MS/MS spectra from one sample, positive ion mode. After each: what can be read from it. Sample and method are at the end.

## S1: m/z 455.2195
**LARGE (>25%)** 343.094 [C20H16NaO4+ loss of C8H16], 371.125 [C22H20NaO4+ loss of C6H12], 386.149 [C23H23NaO4+•]
**SMALL (<25%)** 303.063 [C17H12NaO4+ loss of C11H20], 315.063 [C18H12NaO4+ loss of C10H20], 318.087, 330.086, 331.094 [C19H16NaO4+ loss of C9H16], 385.143, 387.157 [C23H24NaO4+ loss of C5H8], 455.219 [C28H32NaO4+ (precursor)]
Interpretation: Ion C28H32NaO4+, likely [M+Na]+ of C28H32O4; structure open. (p = 0.97). RT 8.3 min.
Structure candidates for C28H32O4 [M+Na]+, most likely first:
  CC(C)=CCC1(CC=C(C)C)C(O)=C(C(=O)c2ccccc2)C(=O)C2=C1OC(C)(C)C=C2 (46%)
  CC(C)=CCOc1cccc2c(=O)c3c(OCC=C(C)C)c(CC=C(C)C)ccc3oc12 (3%)
  something else (51%)

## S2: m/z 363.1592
**LARGE (>25%)** 105.034 [C7H5O+], 285.112 [C17H17O4+ loss of C6H6], 363.159 [C23H23O4+ (precursor)]
**SMALL (<25%)** 81.070 [C6H9+], 109.065 [C7H9O+], 135.044, 189.128 [C13H17O+ loss of C10H6O3], 217.122, 243.065 [C14H11O4+ loss of C9H12], 267.101 [C17H15O3+ loss of C6H8O], 303.124, 307.097 [C19H15O4+ loss of C4H8], 321.112, 345.149 [C23H21O3+ loss of H2O]
Interpretation: Composition C23H23O4+; not identified further. Likely class: Benzene and substituted derivatives. (p = 0.99). RT 8.3 min.

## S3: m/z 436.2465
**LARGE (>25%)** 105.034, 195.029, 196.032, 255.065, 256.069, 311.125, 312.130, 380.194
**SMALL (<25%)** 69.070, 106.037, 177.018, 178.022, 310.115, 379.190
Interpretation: No annotation. RT 8.3 min.

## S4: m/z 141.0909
**LARGE (>25%)** 81.070 [C6H9+ loss of C2H4O2], 95.086 [C7H11+ loss of CH2O2]
**SMALL (<25%)** 55.055 [C4H7+ loss of C4H6O2], 57.034 [C3H5O+ loss of C5H8O], 57.070 [C4H9+ loss of C4H4O2], 67.055 [C5H7+ loss of C3H6O2], 71.049 [C4H7O+ loss of C4H6O], 75.100, 79.054 [C6H7+ loss of C2H6O2], 81.034 [C5H5O+ loss of C3H8O], 93.070 [C7H9+ loss of CH4O2], 99.081 [C6H11O+ loss of C2H2O], 123.080 [C8H11O+ loss of H2O], 141.091 [C8H13O2+ (precursor)]
Interpretation: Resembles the [M+H]+ spectrum of FA 9:2 (m/z 155.1067); the precursor differs by -CH2. 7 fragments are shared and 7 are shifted. Likely C8H12O2, observed as [M+H]+. Suggests one CH2 fewer (demethylated form or lower homolog). The link is tentative. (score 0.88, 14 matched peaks). RT 8.4 min.

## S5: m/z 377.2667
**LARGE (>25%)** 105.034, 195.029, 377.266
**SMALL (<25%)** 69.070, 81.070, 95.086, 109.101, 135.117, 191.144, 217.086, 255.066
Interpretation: Not annotated. RT 8.5 min.

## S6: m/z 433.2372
**LARGE (>25%)** 231.065 [C13H11O4+], 309.112 [C19H17O4+ loss of C9H16]
**SMALL (<25%)** 105.033 [C7H5O+], 135.080, 189.018, 189.054, 207.029, 213.054, 249.076, 291.101
Interpretation: Composition C28H33O4+; not identified further. Likely class: Benzene and substituted derivatives. (p = 0.95). RT 8.5 min.

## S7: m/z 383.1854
**LARGE (>25%)** 105.033 [C7H5O+], 147.044 [C9H7O2+], 181.013 [C8H5O5+], 199.024, 259.060 [C14H11O5+ loss of C9H16]
**SMALL (<25%)** 69.070 [C5H9+], 81.070 [C6H9+], 83.013 [C4H3O2+], 95.086 [C7H11+], 153.018 [C7H5O4+], 195.028, 315.122 [C18H19O5+ loss of C5H8], 327.124, 383.186 [C23H27O5+ (precursor)]
Interpretation: Ion C23H27O5+, likely [M+H]+ of C23H26O5; structure open. (p = 0.90). RT 8.6 min.

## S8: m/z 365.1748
**LARGE (>25%)** 231.065 [C13H11O4+ loss of C10H14], 309.112 [C19H17O4+ loss of C4H8]
**SMALL (<25%)** 69.070, 81.070 [C6H9+], 95.085 [C7H11+], 105.033 [C7H5O+], 135.081, 189.018, 189.054, 207.027, 249.076, 291.100, 347.261, 365.176 [C23H25O4+ (precursor)]
Interpretation: Composition C23H25O4+; not identified further. Likely class: Benzene and substituted derivatives. (p = 0.99). RT 8.6 min.

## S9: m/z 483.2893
**LARGE (>25%)** 105.034 [C7H5O+], 121.101
**SMALL (<25%)** 81.070 [C6H9+], 95.085 [C7H11+], 109.101 [C8H13+], 123.117 [C9H15+], 133.101 [C10H13+], 135.117, 147.117 [C11H15+], 191.179 [C14H23+], 347.165 [C23H23O3+ loss of C10H16], 361.179 [C24H25O3+ loss of C9H14], 387.195 [C26H27O3+ loss of C7H12], 483.289 [C33H39O3+ (precursor)]
Interpretation: Tentative composition C33H39O3+. This ion alone may not settle the call. (p = 0.83). RT 8.6 min.

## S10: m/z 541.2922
**LARGE (>25%)** 375.156 [C22H24NaO4+ loss of C11H18O], 395.256 [C24H36NaO3+ loss of C9H6O2], 403.151 [C23H24NaO5+ loss of C10H18], 404.159 [C23H25NaO5+•], 473.230 [C28H34NaO5+ loss of C5H8], 523.282 [C33H40NaO4+ loss of H2O], 541.292 [C33H42NaO5+ (precursor)]
**SMALL (<25%)** 169.026 [C9H6NaO2+], 251.031 [C13H8NaO4+], 280.034 [C14H9NaO5+•], 281.042 [C14H10NaO5+], 349.105 [C19H18NaO5+ loss of C14H24], 455.219 [C28H32NaO4+ loss of C5H10O], 505.270
Interpretation: Ion C33H42NaO5+, likely [M+Na]+ of C33H42O5; structure open. (p = 0.97). RT 8.6 min.

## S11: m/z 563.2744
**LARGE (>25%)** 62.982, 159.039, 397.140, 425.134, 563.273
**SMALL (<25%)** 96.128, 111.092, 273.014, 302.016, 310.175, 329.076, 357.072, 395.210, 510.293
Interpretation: No annotation. RT 8.6 min.

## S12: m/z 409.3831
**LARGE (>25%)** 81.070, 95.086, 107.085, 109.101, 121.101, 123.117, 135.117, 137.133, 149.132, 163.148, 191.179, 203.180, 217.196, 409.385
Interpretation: Not annotated. RT 8.7 min.

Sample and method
Source given for the study: environmental samples
Acquired on: Q Exactive
Study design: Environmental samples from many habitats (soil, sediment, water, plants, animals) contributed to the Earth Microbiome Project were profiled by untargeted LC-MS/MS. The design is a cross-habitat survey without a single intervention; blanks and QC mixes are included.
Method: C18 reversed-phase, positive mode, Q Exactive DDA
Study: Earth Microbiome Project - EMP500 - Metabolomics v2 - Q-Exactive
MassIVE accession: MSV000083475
